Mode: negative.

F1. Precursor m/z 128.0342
  57.034, 1% = C3H5O-
  59.013, 1% = C2H3O2-
  73.028, 1% = C3H5O2-
  82.029, 2% = C4H4NO-
  83.050, 2%
  84.044, 1% = C4H6NO-
  85.028, 3% = C4H5O2-
  85.064, 2%
  101.023, 1% = C4H5O3-
  111.044, 2%
  128.035, 100% = precursor
Assignment: Composition C5H6NO3-; not identified further. Confidence 1.00.

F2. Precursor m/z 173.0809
  83.049, 8% = C5H7O-
  111.080, 100% = C7H11O-
  112.084, 5%
  129.091, 15% = C7H13O2-
  173.081, 49% = precursor
Assignment: [M-H]- of Suberic acid (C8H14O4); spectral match. O=C(O)CCCCCCC(=O)O A positional isomer or stereoisomer could give the same spectrum.

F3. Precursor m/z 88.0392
  59.013, 6% = C2H3O2-
  71.013, 9% = C3H3O2-
  76.012, 3%
  85.083, 2%
  88.039, 100% = precursor
Assignment: Composition C3H6NO2-; not identified further. Possibly formed in the source. Confidence 1.00.

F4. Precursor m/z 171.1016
  59.013, 1% = C2H3O2-
  78.958, 1%
  89.023, 15% = C3H5O3-
  96.968, 2%
  99.925, 2%
  109.065, 1% = C7H9O-
  115.920, 1%
  125.096, 3% = C8H13O-
  127.076, 31% = C7H11O2-
  127.111, 7% = C8H15O-
  128.078, 2%
  153.090, 2% = C9H13O2-
  171.101, 100% = precursor
Assignment: Level 4: C9H15O3-.

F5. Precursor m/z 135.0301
  92.024, 73% = C4H2N3-
  93.034, 7%
  99.925, 4%
  107.036, 5% = C4H3N4-
  107.049, 5%
  108.021, 4%
  135.031, 100% = precursor
Assignment: C5H3N4O-; most likely C5H4N4O as [M-H]-. No structure assigned. Class: Imidazopyrimidines. Confidence 0.96.
Chance of each structure for C5H4N4O [M-H]-: Hypoxanthine, Oc1ncnc2nc[nH]c12: 0.25 | Allopurinol, Oc1ncnc2n[nH]cc12: 0.16 | 2-Hydroxypurine, O=c1ncc2[nH]cnc2[nH]1: 0.05 | something else: 0.54

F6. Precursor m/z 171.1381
  57.034, 2% = C3H5O-
  59.013, 3% = C2H3O2-
  74.024, 2%
  78.958, 3%
  89.023, 36%
  96.968, 5%
  99.081, 2% = C6H11O-
  99.925, 5%
  109.064, 3% = C7H9O-
  111.080, 3% = C7H11O-
  115.919, 3%
  125.095, 6% = C8H13O-
  127.076, 43% = C7H11O2-
  127.111, 15% = C8H15O-
  128.078, 3%
  130.087, 4%
  136.861, 2%
  153.092, 4%
  171.138, 100% = precursor
Assignment: C10H19O2-; most likely C10H20O2 as [M-H]-. No structure assigned. Class: Fatty Acyls. Confidence 0.95.

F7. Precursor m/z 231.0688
  59.013, 15% = C2H3O2-
  78.958, 3%
  79.956, 13%
  80.964, 69% = HO3S-
  82.016, 10%
  83.024, 5%
  91.054, 25% = C7H7-
  92.057, 21%
  118.037, 4%
  137.072, 4%
  138.075, 5%
  231.068, 100% = precursor
Assignment: C10H15O4S-; most likely C10H16O4S as [M-H]-. No structure assigned. Confidence 1.00.

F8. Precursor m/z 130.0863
  57.034, 1% = C3H5O-
  59.013, 1% = C2H3O2-
  71.013, 1% = C3H3O2-
  73.029, 1% = C3H5O2-
  83.049, 1% = C5H7O-
  84.081, 1% = C5H10N-
  85.028, 1% = C4H5O2-
  85.065, 11% = C5H9O-
  86.060, 1% = C4H8NO-
  87.044, 3% = C4H7O2-
  88.039, 2% = C3H6NO2-
  111.044, 1%
  112.039, 1%
  113.060, 1% = C6H9O2-
  130.085, 100% = precursor
Assignment: Composition C6H12NO2-; not identified further. Confidence 1.00.

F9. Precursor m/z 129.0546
  57.034, 20% = C3H5O-
  59.013, 29% = C2H3O2-
  73.028, 12% = C3H5O2-
  79.033, 4%
  80.964, 7%
  81.034, 4% = C5H5O-
  82.029, 4%
  82.065, 3%
  83.049, 33% = C5H7O-
  85.028, 47% = C4H5O2-
  85.065, 31% = C5H9O-
  86.059, 9%
  88.039, 16%
  101.023, 15% = C4H5O3-
  111.008, 4%
  111.044, 36% = C6H7O2-
  112.039, 4%
  119.880, 4%
  129.055, 100% = precursor
Assignment: Composition C6H9O3-; not identified further. Confidence 0.91.

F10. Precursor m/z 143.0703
  57.034, 3% = C3H5O-
  59.013, 14% = C2H3O2-
  61.017, 3%
  69.033, 5% = C4H5O-
  71.013, 8% = C3H3O2-
  71.049, 24% = C4H7O-
  73.029, 4% = C3H5O2-
  73.055, 3%
  79.956, 4%
  81.034, 3% = C5H5O-
  83.049, 11% = C5H7O-
  85.028, 8% = C4H5O2-
  87.044, 5% = C4H7O2-
  95.049, 4% = C6H7O-
  95.892, 2%
  97.029, 3% = C5H5O2-
  97.065, 23% = C6H9O-
  99.044, 4% = C5H7O2-
  99.080, 52% = C6H11O-
  99.925, 4%
  100.040, 3%
  100.076, 4%
  100.084, 5%
  102.056, 3%
  113.023, 5% = C5H5O3-
  125.023, 6%
  125.059, 35% = C7H9O2-
  143.071, 100% = precursor
Assignment: Composition C7H11O3-; not identified further. Confidence 1.00.

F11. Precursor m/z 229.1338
  82.016, 20% = C3H2N2O-•
  83.024, 10% = C3H3N2O-
  91.054, 100% = C7H7-
  92.057, 5%
  117.033, 10% = C8H5O-
  137.070, 15% = C7H9N2O-
  229.134, 5% = precursor
Assignment: Best ion formula, uncertain: C14H17N2O-. Possibly formed in the source. Confidence 0.89.

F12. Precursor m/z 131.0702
  59.013, 6% = C2H3O2-
  69.033, 8% = C4H5O-
  71.013, 5% = C3H3O2-
  73.029, 8% = C3H5O2-
  75.008, 4% = C2H3O3-
  85.028, 15% = C4H5O2-
  85.065, 100% = C5H9O-
  87.044, 30% = C4H7O2-
  88.039, 14%
  113.023, 5%
  131.071, 91% = precursor
Assignment: Composition C6H11O3-; not identified further. Confidence 1.00.

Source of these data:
Study organism: Rattus norvegicus
Mass spectrometer: Thermo Q Exactive HF-X Orbitrap
Method: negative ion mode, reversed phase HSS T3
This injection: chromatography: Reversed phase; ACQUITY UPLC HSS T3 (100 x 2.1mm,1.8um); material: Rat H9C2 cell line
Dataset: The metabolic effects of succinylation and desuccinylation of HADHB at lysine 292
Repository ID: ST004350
